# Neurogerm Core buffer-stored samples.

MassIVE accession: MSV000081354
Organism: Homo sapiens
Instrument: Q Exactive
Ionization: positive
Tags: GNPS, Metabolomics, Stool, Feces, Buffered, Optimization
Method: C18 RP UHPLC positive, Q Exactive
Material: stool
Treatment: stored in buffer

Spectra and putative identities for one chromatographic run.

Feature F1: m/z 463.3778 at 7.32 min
# ABUNDANT
165.0910 [C10H13O2+]
# LESS ABUNDANT
149.0960 [C10H13O+]
# LOW ABUNDANCE
166.0948 205.1223 208.0424 444.2567 445.2603
Call: Likely formula C29H50O4 ([M+H]+, ion C29H51O4+).
Ranked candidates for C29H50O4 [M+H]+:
0.30 Cc1c(C)c2c(c(C)c1O)CCC(C)(CCCC(C)CCCC(C)(O)CCCC(C)(C)O)O2
0.08 Cc1c(C)c2c(c(C)c1O)CCC(C)(CCCC(C)CC(O)CC(C)CCCC(C)(C)O)O2
0.04 Cc1c(C)c2c(c(C)c1O)CC(OO)C(C)(CCCC(C)CCCC(C)CCCC(C)C)O2
0.58 none of these

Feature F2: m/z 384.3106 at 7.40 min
# ABUNDANT
57.0703 [C4H9+] 72.0810 73.0650 [C4H9O+] 84.0809 86.0965 89.0597 117.0910 [C6H13O2+] 121.0647 [C8H9O+] 128.1069 135.0439 [C8H7O2+] 145.1335 165.0910 [C10H13O2+] 255.1588 [C14H23O4+ (C8H19N lost)] 317.2061
# LESS ABUNDANT
70.0654 93.0696 [C7H9+] 98.0600 133.0858 146.1368 147.0801 [C10H11O+] 161.0594 [C10H9O2+] 209.1173 [C12H17O3+ (C10H25NO lost)] 233.1897 277.2153 313.1787 315.1943
# LOW ABUNDANCE
131.0491 [C9H7O+] 136.0471
Call: The ion is C22H42NO4+.

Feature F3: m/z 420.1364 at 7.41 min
# ABUNDANT
127.0353 295.0917 420.1364 [C20H20F2N3O5+ (precursor)]
# LESS ABUNDANT
80.9479 90.9765
# LOW ABUNDANCE
158.9639 216.9230 226.9514 296.0952 377.1308 [C19H19F2N2O4+ (HNCO lost)]
Call: [M+H]+ of C20H19F2N3O5: Dolutegravir, CC1CCOC2Cn3cc(C(=O)NCc4ccc(F)cc4F)c(=O)c(O)c3C(=O)N12, or an isomer much like it. Class: Pyridines and derivatives.
Ranked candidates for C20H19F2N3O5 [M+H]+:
0.47 Dolutegravir, CC1CCOC2Cn3cc(C(=O)NCc4ccc(F)cc4F)c(=O)c(O)c3C(=O)N12
0.04 COc1c2n(cc(C(=O)NCc3ccc(F)cc3F)c1=O)CC1OCC(C)N1C2=O
0.49 none of these

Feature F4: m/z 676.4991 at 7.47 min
# ABUNDANT
57.0703 [C4H9+] 89.0597 133.0859
# LESS ABUNDANT
87.0440 [C4H7O2+] 121.0647 [C8H9O+] 147.0803 [C10H11O+] 165.0909 [C10H13O2+] 177.1121 177.1276 [C12H17O+] 221.1543 [C14H21O2+] 333.2790 [C22H37O2+] 547.3484 [C28H51O10+ (C8H19N lost)]
# LOW ABUNDANCE
119.0491 131.0703 [C6H11O3+] 135.0805 149.0962 [C10H13O+] 163.1119 191.1432 203.1433 [C14H19O+] 205.1599 219.1744 233.1901 265.1793 [C16H25O3+] 447.3476
Call: Likely formula C36H66O10 ([M+NH4]+, ion C36H70NO10+).
Ranked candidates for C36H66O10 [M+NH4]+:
0.15 CCCCCCCCCCCCc1ccc(OCCOCCOCCOCCOCCOCCOCCOCCOCCO)cc1
0.04 CC(C)(C)CC(C)(C)c1ccc(OCCOCCOCCOCCOCCOCCOCCOCCOCCO)c(C(C)(C)C)c1 (in silico)
0.81 none of these

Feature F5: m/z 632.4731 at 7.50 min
# ABUNDANT
57.0703 [C4H9+] 89.0597 133.0859
# LESS ABUNDANT
87.0441 [C4H7O2+] 121.0647 [C8H9O+] 147.0804 [C10H11O+] 165.0909 [C10H13O2+] 177.1120 177.1274 [C12H17O+] 221.1542 [C14H21O2+] 333.2782 [C22H37O2+] 503.3210 [C26H47O9+ (C8H19N lost)]
# LOW ABUNDANCE
131.0701 [C6H11O3+] 135.0803 [C9H11O+] 149.0959 [C10H13O+] 203.1433 205.1582 [C14H21O+] 209.1173 [C12H17O3+] 219.1742 222.1581 233.1900 265.1798 [C16H25O3+] 277.2164 447.3473 504.3256
Call: Likely formula C34H62O9 ([M+NH4]+, ion C34H66NO9+). Class: Benzene and substituted derivatives.

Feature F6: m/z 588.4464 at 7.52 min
# ABUNDANT
57.0703 [C4H9+] 89.0597 121.0647 [C8H9O+] 133.0859 459.2953 [C24H43O8+ (C8H19N lost)]
# LESS ABUNDANT
87.0442 [C4H7O2+] 147.0804 [C10H11O+] 165.0910 [C10H13O2+] 177.1118 177.1273 [C12H17O+] 221.1540 [C14H21O2+] 265.1797 [C16H25O3+]
# LOW ABUNDANCE
119.0492 135.0803 149.0960 [C10H13O+] 203.1437 209.1169 [C12H17O3+] 219.1745 277.2157 333.2787 403.2308 [C20H35O8+ (C12H27N lost)] 447.3472 460.2977
Call: Likely formula C32H58O8 ([M+NH4]+, ion C32H62NO8+).

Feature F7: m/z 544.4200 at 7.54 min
# ABUNDANT
57.0703 [C4H9+] 89.0597 121.0647 [C8H9O+] 133.0858 165.0909 [C10H13O2+] 221.1537 [C14H21O2+] 415.2686 [C22H39O7+ (C8H19N lost)]
# LESS ABUNDANT
147.0803 [C10H11O+] 177.1121 177.1276 [C12H17O+] 209.1171 [C12H17O3+] 265.1797 [C16H25O3+] 359.2065 [C18H31O7+ (C12H27N lost)]
# LOW ABUNDANCE
87.0440 [C4H7O2+] 135.0798 [C9H11O+] 149.0963 [C10H13O+] 271.1527 416.2717 447.3478
Call: The ion is C30H58NO7+. Class: Benzene and substituted derivatives.

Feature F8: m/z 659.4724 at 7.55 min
# ABUNDANT
57.0703 [C4H9+] 89.0597 133.0858
# LESS ABUNDANT
87.0439 [C4H7O2+] 91.0539 [C7H7+] 121.0647 [C8H9O+] 147.0805 [C10H11O+] 165.0916 [C10H13O2+] 177.1123 221.1537 [C14H21O2+] 233.1899 [C16H25O+] 277.2158 [C18H29O2+] 333.2791 [C22H37O2+]
# LOW ABUNDANCE
131.0698 177.1267 [C12H17O+] 209.1169 447.3491
Call: The ion is C36H67O10+. This ion alone may not settle the call.

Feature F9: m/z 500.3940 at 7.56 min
# ABUNDANT
57.0703 [C4H9+] 89.0597 121.0647 [C8H9O+] 133.0859 165.0909 [C10H13O2+] 315.1798 [C16H27O6+ (C12H27N lost)] 371.2427 [C20H35O6+ (C8H19N lost)]
# LESS ABUNDANT
147.0804 [C10H11O+] 177.1273 [C12H17O+] 209.1172 [C12H17O3+] 221.1540 [C14H21O2+] 372.2462
# LOW ABUNDANCE
90.9766 93.0699 177.1120 227.1278 [C12H19O4+] 265.1793 [C16H25O3+] 271.1536 316.1843
Call: Likely formula C28H50O6 ([M+NH4]+, ion C28H54NO6+). Class: Benzene and substituted derivatives.

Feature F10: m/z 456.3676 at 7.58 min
# ABUNDANT
89.0597 121.0647 [C8H9O+] 165.0910 [C10H13O2+] 271.1535 [C14H23O5+ (C12H27N lost)] 327.2162 [C18H31O5+ (C8H19N lost)]
# LESS ABUNDANT
57.0703 [C4H9+] 133.0858 209.1172 [C12H17O3+] 221.1536 [C14H21O2+]
# LOW ABUNDANCE
93.0698 [C7H9+] 147.0805 [C10H11O+] 177.1119 177.1274 [C12H17O+] 183.1022 [C10H15O3+] 227.1269 272.1572 328.2202
Call: Likely formula C26H46O5 ([M+NH4]+, ion C26H50NO5+). Class: Benzene and substituted derivatives.

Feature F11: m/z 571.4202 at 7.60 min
# ABUNDANT
57.0704 [C4H9+] 89.0597 121.0648 [C8H9O+] 133.0859 165.0912 [C10H13O2+]
# LESS ABUNDANT
147.0801 [C10H11O+] 177.1123 209.1164 [C12H17O3+] 277.2154 [C18H29O2+] 403.2310 [C20H35O8+ (C12H24 lost)]
# LOW ABUNDANCE
57.9528 87.0441 [C4H7O2+] 90.9766 91.0542 [C7H7+] 177.1275 [C12H17O+] 233.1901 [C16H25O+] 359.2069 [C18H31O7+] 386.3604 447.3477
Call: Likely formula C32H58O8 ([M+H]+, ion C32H59O8+). Class: Benzene and substituted derivatives.

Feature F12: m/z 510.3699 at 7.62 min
# ABUNDANT
142.0265 [C2H9NO4P+]
# LESS ABUNDANT
147.1169 [C11H15+] 161.1327 [C12H17+] 369.3516 [C27H45+ (*C1CCC2(C)C(=CCC3C2CCC2(C)C(C(C)CCCC(C)C)CCC32)C1)]
# LOW ABUNDANCE
69.0703 [C5H9+] 81.0700 [C6H9+] 83.0856 [C6H11+] 95.0854 [C7H11+] 107.0856 [C8H11+] 109.1012 [C8H13+] 121.1013 [C9H13+] 123.1168 [C9H15+] 133.1013 [C10H13+] 135.1167 [C10H15+] 149.1326 [C11H17+] 175.1481 [C13H19+]
Call: Level 2: C29H52NO4P | [M+H]+ | C12(C)CCC3C(CC=C4CC(OP(=O)(O)OCCN)CCC43C)C1CCC2C(C)CCCC(C)C

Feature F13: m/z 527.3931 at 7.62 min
# ABUNDANT
57.0704 [C4H9+] 89.0597 121.0648 [C8H9O+] 133.0860 165.0910 [C10H13O2+] 359.2063 [C18H31O7+ (C12H24 lost)]
# LESS ABUNDANT
129.9873 147.0805 [C10H11O+] 177.1121 209.1172 [C12H17O3+] 233.1900 [C16H25O+] 315.1785
# LOW ABUNDANCE
80.9478 87.0443 [C4H7O2+] 90.9770 91.0540 93.0700 [C7H9+] 100.0756 136.0523 158.9641 265.9621 277.2149 [C18H29O2+] 322.1586 415.2684 [C22H39O7+ (C8H16 lost)] 422.2909 427.3063 [C24H43O6+ (C6H12O lost)] 469.2874 471.3325 [C26H47O7+ (C4H8 lost)]
Call: Likely formula C30H54O7 ([M+H]+, ion C30H55O7+). Class: Benzene and substituted derivatives.
Ranked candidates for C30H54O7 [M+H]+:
0.09 CC(C)(C)CC(C)(C)c1ccc(OCCOCCOCCOCCOCCOCCOC(C)(C)C)cc1 (in silico)
0.04 CCCCOCCOCCOCCOCCOCCOCCOc1ccc(C(C)(C)CC(C)(C)C)cc1 (in silico)
0.87 none of these

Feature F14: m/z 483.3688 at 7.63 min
# ABUNDANT
57.0703 [C4H9+] 89.0597 121.0647 [C8H9O+] 133.0858 165.0911 [C10H13O2+] 315.1799 [C16H27O6+ (C12H24 lost)] 442.1181
# LESS ABUNDANT
147.0805 [C10H11O+] 177.1124 209.1174 [C12H17O3+] 316.1836 427.3053 [C24H43O6+ (C4H8 lost)]
# LOW ABUNDANCE
93.0700 [C7H9+] 233.1918 271.1541 [C14H23O5+] 277.2165 [C18H29O2+] 317.0745 443.1189
Call: Likely formula C28H50O6 ([M+H]+, ion C28H51O6+). Class: Benzene and substituted derivatives.

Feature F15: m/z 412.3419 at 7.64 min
# ABUNDANT
121.0648 [C8H9O+] 165.0910 [C10H13O2+] 227.1279 [C12H19O4+ (C12H27N lost)]
# LESS ABUNDANT
57.0704 [C4H9+] 89.0597 133.0860
# LOW ABUNDANCE
93.0698 139.0752 [C8H11O2+] 228.1312
Call: Likely formula C24H42O4 ([M+NH4]+, ion C24H46NO4+).
Ranked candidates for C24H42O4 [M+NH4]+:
0.26 2-[2-(2-dodecoxyethoxy)ethoxy]ethoxybenzene, CCCCCCCCCCCCOCCOCCOCCOc1ccccc1
0.74 none of these

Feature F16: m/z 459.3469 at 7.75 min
# ABUNDANT
165.0911 [C10H13O2+]
# LESS ABUNDANT
81.0700 [C6H9+] 95.0855 [C7H11+] 149.0961 [C10H13O+] 177.0910 [C11H13O2+] 191.1066 [C12H15O2+] 205.1224 [C13H17O2+] 441.3361 [C29H45O3+ (H2O lost)]
# LOW ABUNDANCE
57.0703 69.0702 [C5H9+] 83.0857 [C6H11+] 97.1012 [C7H13+] 107.0856 109.1012 [C8H13+] 121.1012 123.1167 149.1324 163.1118 [C11H15O+] 166.0945 175.1118 [C12H15O+] 199.1116 [C14H15O+] 203.1065 [C13H15O2+] 203.1428 413.3438 459.3478 [C29H47O4+ (precursor)]
Call: The ion is C29H47O4+. Class: Prenol lipids.

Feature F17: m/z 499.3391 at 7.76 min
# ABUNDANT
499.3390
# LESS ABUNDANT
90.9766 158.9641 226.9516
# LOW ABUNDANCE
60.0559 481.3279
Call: Not annotated.

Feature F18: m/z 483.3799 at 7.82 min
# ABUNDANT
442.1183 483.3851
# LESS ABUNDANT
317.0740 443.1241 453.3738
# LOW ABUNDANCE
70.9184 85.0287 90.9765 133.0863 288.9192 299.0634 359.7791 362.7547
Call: Not annotated.

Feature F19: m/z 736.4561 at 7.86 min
# ABUNDANT
76.0217 [C2H6NS+] 162.0220 [C5H8NO3S+] 165.0910 [C10H13O2+] 179.0485 308.0903
# LESS ABUNDANT
130.0498 [C5H8NO3+] 144.0115 [C5H6NO2S+] 233.0590
# LOW ABUNDANCE
116.0162 [C4H6NOS+]
Call: The ion is C39H66N3O8S+.

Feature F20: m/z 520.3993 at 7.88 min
# ABUNDANT
357.2787 [C24H37O2+ (C7H17NO3 lost)]
# LESS ABUNDANT
339.2689 358.2815
# LOW ABUNDANCE
81.0699 [C6H9+] 95.0853 107.0853 109.1011 [C8H13+] 121.1011 133.1008 135.1166 [C10H15+] 147.1166 [C11H15+] 149.1327 [C11H17+] 161.1327 [C12H17+] 163.1479 175.1481 195.1376 [C12H19O2+] 215.1790 [C16H23+] 221.1547 247.1691 [C16H23O2+] 261.1838 [C17H25O2+] 275.2007 321.2581
Call: Likely formula C31H50O5 ([M+NH4]+, ion C31H54NO5+).
Ranked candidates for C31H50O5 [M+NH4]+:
0.07 CC(CCC(=O)O)C1CCC2C3CCC4CC(OC(=O)C5CCCCC5)CCC4(C)C3CC(O)C12C (in silico)
0.05 CC(CCC(=O)O)C1CCC2C3C(O)CC4CC(OC(=O)C5CCCCC5)CCC4(C)C3CCC12C (in silico)
0.88 none of these

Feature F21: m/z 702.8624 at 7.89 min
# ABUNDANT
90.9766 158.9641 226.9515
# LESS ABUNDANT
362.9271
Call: Unassigned.

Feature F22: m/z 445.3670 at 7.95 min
# ABUNDANT
165.0910 [C10H13O2+]
# LESS ABUNDANT
69.0702 [C5H9+] 81.0700 [C6H9+] 83.0856 [C6H11+] 97.1012 [C7H13+] 149.0961 [C10H13O+] 191.1066 [C12H15O2+] 205.1224 [C13H17O2+] 427.3569 [C29H47O2+ (H2O lost)]
# LOW ABUNDANCE
55.0547 57.0703 [C4H9+] 71.0858 95.0855 [C7H11+] 109.1012 111.1168 [C8H15+] 163.1118 [C11H15O+] 166.0945 175.1119 177.0910 [C11H13O2+] 203.1066 [C13H15O2+] 219.1381 231.1379
Call: The ion is C29H49O3+. Class: Prenol lipids.
